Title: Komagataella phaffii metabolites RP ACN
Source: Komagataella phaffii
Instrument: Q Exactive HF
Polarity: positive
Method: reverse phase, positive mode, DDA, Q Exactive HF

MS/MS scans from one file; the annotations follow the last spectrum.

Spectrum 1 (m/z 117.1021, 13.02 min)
m/z 74.0964:100.0 C4H12N+ loss of HNCO;100.0756:65.1 C5H10NO+ loss of NH3;72.0444:62.0 C3H6NO+ loss of C2H7N;117.1023:28.5 C5H13N2O+ precursor;58.0652:20.0 C3H8N+ loss of C2H5NO;112.0601:6.7;102.9959:5.9;66.0568:5.8;108.9750:5.8;55.9520:5.4;97.1009:5.4;109.1008:5.2;82.1038:5.2.
Spectrum 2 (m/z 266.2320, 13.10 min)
m/z 59.0493:100.0 C3H7O+;101.0709:51.3;115.1115:21.5 C7H15O+ loss of C6H17NO3;173.1532:12.9 C10H21O2+ loss of C3H11NO2;143.0815:12.5;57.0699:10.9 C4H9+;249.2059:10.3 C13H29O4+ loss of NH3;195.0917:9.3;117.0908:6.1 C6H13O2+ loss of C7H19NO2;224.0915:5.6;259.7077:5.6;196.0610:5.4;177.0385:5.1;141.0684:4.7;65.9087:4.4;80.0881:4.3;67.9036:4.2.
Spectrum 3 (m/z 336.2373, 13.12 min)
m/z 171.1379:100.0 C10H19O2+ loss of C6H15NO4;87.0440:20.4 C4H7O2+;57.0701:12.6 C4H9+;303.2838:4.7.
Spectrum 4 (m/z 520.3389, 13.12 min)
m/z 184.0732:100.0 C5H15NO4P+;104.1069:74.4 C5H14NO+;520.3394:28.3 C26H51NO7P+ precursor;86.0963:23.4 C5H12N+;124.9997:11.7 C2H6O4P+;60.0809:7.3 C3H10N+;502.3288:7.1 C26H49NO6P+ loss of H2O.
Spectrum 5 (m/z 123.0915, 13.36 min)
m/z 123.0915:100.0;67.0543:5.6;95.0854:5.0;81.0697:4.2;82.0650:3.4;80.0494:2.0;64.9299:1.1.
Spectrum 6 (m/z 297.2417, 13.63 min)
m/z 279.2314:100.0 C18H31O2+ loss of H2O;109.1011:77.6 C8H13+ loss of C10H20O3;116.0527:49.3;137.0960:38.7 C9H13O+ loss of C9H20O2;95.0854:34.9 C7H11+;149.1325:31.9 C11H17+ loss of C7H16O3;69.0699:30.5 C5H9+;123.1165:20.4 C9H15+ loss of C9H18O3;261.2208:19.3 C18H29O+ loss of 2 H2O;121.1010:19.2 C9H13+ loss of C9H20O3;297.2411:18.8 C18H33O3+ precursor;88.0215:18.5;233.2260:17.5 C17H29+ loss of CH2O2 + H2O;81.0699:16.0 C6H9+;135.1166:15.0 C10H15+ loss of C8H18O3;243.2109:15.0 C18H27+ loss of 3 H2O;139.1115:14.5 C9H15O+ loss of C9H18O2;203.1796:13.8 C15H23+ loss of C3H10O3;88.9780:13.5;107.0856:13.3 C8H11+ loss of C10H22O3;83.0854:12.1 C6H11+;137.1326:11.8 C10H17+ loss of C8H16O3;111.0802:11.4 C7H11O+ loss of C11H22O2;148.0246:10.2;67.0542:9.7 C5H7+;151.1480:9.4 C11H19+ loss of C7H14O3;93.0697:9.1 C7H9+;111.1166:8.7 C8H15+ loss of C10H18O3.
Spectrum 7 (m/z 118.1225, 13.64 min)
m/z 86.0963:100.0 C5H12N+ loss of CH4O;59.0731:41.7;118.1225:38.0 C6H16NO+ precursor;58.0653:33.5 C3H8N+ loss of C3H8O;101.1198:10.8;100.1119:10.3 C6H14N+ loss of H2O.
Spectrum 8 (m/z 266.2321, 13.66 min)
m/z 59.0493:100.0 C3H7O+;101.0709:61.1;173.1531:13.4 C10H21O2+ loss of C3H11NO2;195.0912:12.6;143.0812:12.5;115.1117:12.4 C7H15O+ loss of C6H17NO3;100.0754:11.8;57.0700:11.0 C4H9+;117.0908:8.0 C6H13O2+ loss of C7H19NO2;101.0789:7.7;249.2061:7.6 C13H29O4+ loss of NH3;165.0634:4.9;115.0753:4.8 C6H11O2+ loss of C7H21NO2;62.9816:4.7;94.1251:4.6.
Spectrum 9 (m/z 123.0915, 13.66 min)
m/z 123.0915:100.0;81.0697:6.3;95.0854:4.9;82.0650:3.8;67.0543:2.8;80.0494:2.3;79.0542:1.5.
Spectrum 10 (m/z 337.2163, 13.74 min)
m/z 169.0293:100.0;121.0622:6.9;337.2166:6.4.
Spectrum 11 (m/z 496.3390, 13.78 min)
m/z 184.0732:100.0 C5H15NO4P+;104.1068:89.3 C5H14NO+;496.3395:34.5 C24H51NO7P+ precursor;86.0963:27.7 C5H12N+;124.9997:11.5 C2H6O4P+;478.3283:10.8 C24H49NO6P+ loss of H2O;60.0809:7.1 C3H10N+;303.2881:4.6 C18H39O3+ loss of C6H12NO4P.
Spectrum 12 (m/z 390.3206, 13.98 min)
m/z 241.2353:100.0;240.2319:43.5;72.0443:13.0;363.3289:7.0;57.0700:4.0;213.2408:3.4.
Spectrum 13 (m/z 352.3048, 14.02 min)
m/z 89.0596:100.0;195.1226:94.0 C8H19O5+ loss of C10H23N;133.0858:42.5;335.2785:26.3 C18H39O5+ loss of NH3;57.0700:22.7 C4H9+;85.1010:22.3 C6H13+;71.0856:21.6 C5H11+;151.0963:12.0 C6H15O4+;177.1116:10.0;107.0700:9.8 C4H11O3+;171.1378:7.6 C10H19O2+ loss of C8H23NO3;284.8133:4.5;95.0856:4.4 C7H11+;130.0861:4.3;87.0439:4.2 C4H7O2+;121.1012:4.0;222.0296:3.9;255.2787:3.8;314.0372:3.6;186.1465:3.4;90.9765:3.1.
Spectrum 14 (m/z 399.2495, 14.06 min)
m/z 199.0728:100.0 C6H16O5P+;57.0700:55.4 C4H9+;299.1613:45.1 C12H28O6P+ loss of C6H12O;101.0960:37.3 C6H13O+;83.0854:21.2 C6H11+;55.0544:19.8 C4H7+;143.0101:15.3 C2H8O5P+;98.9840:12.3 H4O4P+;399.2502:8.9 C18H40O7P+ precursor;124.9996:6.1 C2H6O4P+;59.0492:4.1 C3H7O+;142.1222:3.0.
Spectrum 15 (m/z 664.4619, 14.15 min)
m/z 89.0596:100.0 C4H9O2+;133.0857:72.1 C6H13O3+;71.0855:44.0 C5H11+;277.2155:40.9 C18H29O2+;177.1120:27.2 C8H17O4+;87.0440:23.6 C4H7O2+;57.0700:23.6 C4H9+;647.4361:19.8 C34H63O11+ loss of NH3;233.1896:19.8;121.0646:13.7 C8H9O+;664.4624:13.5 C34H66NO11+ precursor;303.2909:9.8;321.2416:9.8 C20H33O3+;165.0907:9.4 C10H13O2+;131.0702:8.9 C6H11O3+;147.0802:8.5 C10H11O+;175.0963:7.9 C8H15O4+;221.1376:4.9 C10H21O5+;209.1171:4.4 C12H17O3+;259.2050:4.0;91.0541:3.9 C7H7+;535.3098:3.8;149.0960:3.8 C10H13O+;113.1322:3.8;135.0802:3.6 C9H11O+;191.1062:3.6 C12H15O2+;255.1591:3.4;303.2306:3.3 C20H31O2+.
Spectrum 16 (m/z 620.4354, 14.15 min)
m/z 89.0596:100.0 C4H9O2+;133.0858:76.5 C6H13O3+;71.0855:43.8 C5H11+;277.2157:40.1 C18H29O2+;177.1120:31.1 C8H17O4+;603.4097:27.3 C32H59O10+ loss of NH3;57.0700:25.4 C4H9+;233.1897:23.9 C16H25O+;165.0909:19.3 C10H13O2+;121.0647:17.7 C8H9O+;87.0440:16.8 C4H7O2+;620.4371:11.7 C32H62NO10+ precursor;321.2424:11.3 C20H33O3+;131.0701:9.4 C6H11O3+;147.0803:9.0 C10H11O+;209.1170:8.4 C12H17O3+;491.2847:8.1 C24H43O10+ loss of C8H19N;259.2050:6.0 C18H27O+;130.0862:5.3;135.0803:4.9 C9H11O+;221.1378:4.8 C10H21O5+;191.1065:4.8 C12H15O2+;91.0541:4.7 C7H7+;163.1116:4.3 C11H15O+;235.1326:3.6;149.0962:3.4;303.2318:3.4;175.0963:3.3.
Spectrum 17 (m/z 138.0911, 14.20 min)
m/z 138.0913:100.0 C8H12NO+ precursor;121.0885:18.0 C8H11N+•;121.1010:6.4;96.0806:1.4 C6H10N+ loss of C2H2O;123.0676:1.2;111.0397:1.0;52.9928:1.0;74.9058:1.0;116.9204:0.9;62.9653:0.9;79.0540:0.9 C6H7+ loss of C2H5NO.
Spectrum 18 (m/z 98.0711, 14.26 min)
m/z 98.0712:100.0 C4H8N3+ precursor;81.0447:43.5 C4H5N2+ loss of NH3;57.0449:16.2 C2H5N2+ loss of C2H3N;54.0340:9.8 C3H4N+ loss of CH4N2;56.0496:2.1 C3H6N+ loss of CH2N2;70.0651:1.8;59.0474:1.8;56.9762:1.5.
Spectrum 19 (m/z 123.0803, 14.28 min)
m/z 123.0804:100.0 C8H11O+ precursor;81.0699:5.4 C6H9+ loss of C2H2O;95.0854:4.1 C7H11+ loss of CO;67.0542:4.0 C5H7+ loss of C3H4O;82.0651:2.8;79.0542:1.0 C6H7+ loss of C2H4O;102.0836:0.9;62.9625:0.9;84.0001:0.9;93.0698:0.9 C7H9+ loss of CH2O;50.0613:0.8.
Spectrum 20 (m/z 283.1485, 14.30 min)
m/z 114.9612:100.0 H4O3PS+ loss of C12H24;171.0237:89.0 C4H12O3PS+ loss of C8H16;89.0596:10.3;57.0700:9.7 C4H9+;227.0860:8.1 C8H20O3PS+ loss of C4H8;133.0857:4.4.
Spectrum 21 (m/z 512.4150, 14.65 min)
m/z 89.0596:100.0 C4H9O2+;133.0858:75.3 C6H13O3+;327.2008:71.1 C14H31O8+ loss of C12H27N;177.1120:27.4 C8H17O4+;283.1746:6.4 C12H27O7+;57.0700:5.6 C4H9+;239.1485:5.4 C10H23O6+;71.0855:4.2 C5H11+;130.0861:3.9;221.1381:3.5 C10H21O5+;87.0439:3.3 C4H7O2+;512.4160:3.3 C26H58NO8+ precursor.
Spectrum 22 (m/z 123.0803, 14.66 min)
m/z 123.0804:100.0 C8H11O+ precursor;81.0699:4.6 C6H9+ loss of C2H2O;67.0543:3.8 C5H7+ loss of C3H4O;82.0650:3.5;95.0855:2.7 C7H11+ loss of CO;108.0567:1.0 C7H8O+•;93.0699:1.0 C7H9+ loss of CH2O;105.0700:0.9 C8H9+ loss of H2O;79.0540:0.8 C6H7+ loss of C2H4O;60.0778:0.7.

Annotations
1 (117.1021): The ion is C5H13N2O+. Class: Organic carbonic acids and derivatives. Confidence 1.00.
2 (266.2320): Ion C13H32NO4+, likely [M+NH4]+ of C13H28O4; structure open.
Ranked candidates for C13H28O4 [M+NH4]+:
46% 3-[3-(3-butoxypropoxy)propoxy]propan-1-ol, CCCCOCCCOCCCOCCCO
14% Tri(propylene glycol) butyl ether, CCCCOCC(C)OCC(C)OCC(C)O
5% 2-[2-(2-butoxypropoxy)propoxy]propan-1-ol, CCCCOC(C)COC(C)COC(C)CO
35% something else
3 (336.2373): The ion is C16H34NO6+. Class: Fatty Acyls.
4 (520.3389): LPC 18:2, C26H50NO7P, [M+H]+; lysophosphatidylcholine by its class-specific fragments.
5 (123.0915): Unassigned.
6 (297.2417): The ion is C18H33O3+. Confidence 1.00.
7 (118.1225): The ion is C6H16NO+.
Ranked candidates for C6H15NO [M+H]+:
11% N,N-diethylethanamine oxide, CC[N+]([O-])(CC)CC
89% something else
8 (266.2321): Ion C13H32NO4+, likely [M+NH4]+ of C13H28O4; structure open. Class: Organooxygen compounds. Confidence 0.98.
Ranked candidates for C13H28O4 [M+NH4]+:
47% 3-[3-(3-butoxypropoxy)propoxy]propan-1-ol, CCCCOCCCOCCCOCCCO
14% Tri(propylene glycol) butyl ether, CCCCOCC(C)OCC(C)OCC(C)O
5% 2-[2-(2-butoxypropoxy)propoxy]propan-1-ol, CCCCOC(C)COC(C)COC(C)CO
34% something else
9 (123.0915): No annotation.
10 (337.2163): Unassigned.
11 (496.3390): Level 3: LPC 16:0 | C24H50NO7P | [M+H]+.
12 (390.3206): Unknown.
13 (352.3048): Ion C18H42NO5+, likely [M+NH4]+ of C18H38O5; structure open. Confidence 0.96.
Ranked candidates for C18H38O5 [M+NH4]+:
37% 2-[2-[2-(2-decoxyethoxy)ethoxy]ethoxy]ethanol, CCCCCCCCCCOCCOCCOCCOCCO
5% 2-[2-[2-[2-(8-methylnonoxy)ethoxy]ethoxy]ethoxy]ethanol, CC(C)CCCCCCCOCCOCCOCCOCCO
58% something else
14 (399.2495): Best structure, with high confidence: Tri(butoxyethyl)phosphate, CCCCOCCOP(=O)(OCCOCCCC)OCCOCCCC (C18H39O7P, [M+H]+). Class: Organic phosphoric acids and derivatives. Confidence 0.97.
Ranked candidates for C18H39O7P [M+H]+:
97% Tri(butoxyethyl)phosphate, CCCCOCCOP(=O)(OCCOCCCC)OCCOCCCC
3% something else
15 (664.4619): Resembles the [M+NH4]+ spectrum of Nonoxynol-9 (CCCCCCCCCc1ccc(OCCOCCOCCOCCOCCOCCOCCOCCOCCO)cc1, m/z 634.4525); the precursor differs by +CH2O. Formula C34H62O11, [M+NH4]+. The formula is firmer than the structure.
16 (620.4354): The ion is C32H62NO10+.
17 (138.0911): The ion is C8H12NO+.
Ranked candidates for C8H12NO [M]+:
24% 1-hydroxy-3,4,5-trimethylpyridin-1-ium, Cc1c[n+](O)cc(C)c1C
8% 1-hydroxy-2,4,6-trimethylpyridin-1-ium, Cc1cc(C)[n+](O)c(C)c1
5% 1-hydroxy-2,3,4-trimethylpyridin-1-ium, Cc1cc[n+](O)c(C)c1C
4% 1-hydroxy-2,4,5-trimethylpyridin-1-ium, Cc1cc(C)[n+](O)cc1C
59% something else
18 (98.0711): The ion is C4H8N3+.
19 (123.0803): Ion C8H11O+, likely [M+H]+ of C8H10O; structure open. Class: Phenols. Confidence 0.94.
Ranked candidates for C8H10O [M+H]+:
8% 3,4-Xylenol, Cc1ccc(O)cc1C
6% 2,6-Xylenol, Cc1cccc(C)c1O
5% 4-Ethylphenol, CCc1ccc(O)cc1
4% 2,4-dimethylphenol, Cc1ccc(O)c(C)c1
4% 2,3-dimethylphenol, Cc1cccc(O)c1C
73% something else
20 (283.1485): Ion C12H28O3PS+, likely [M+H]+ of C12H27O3PS; structure open.
Ranked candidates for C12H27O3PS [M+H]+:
12% CCCCOP(=S)(OCCCC)OCCCC
10% 1-[butoxy(butylsulfanyl)phosphoryl]oxybutane, CCCCOP(=O)(OCCCC)SCCCC
5% CC(C)COP(=O)(OCC(C)C)SCC(C)C
73% something else
21 (512.4150): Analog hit: Polidocanol | CCCCCCCCCCCCOCCOCCOCCOCCOCCOCCOCCOCCOCCO | [M+NH4]+ | delta -88.0524 | -C4H8O2. Formula C26H54O8, [M+NH4]+. The scaffold is a hypothesis.
22 (123.0803): The ion is C8H11O+. Class: Phenols. May be an in-source fragment. Confidence 1.00.
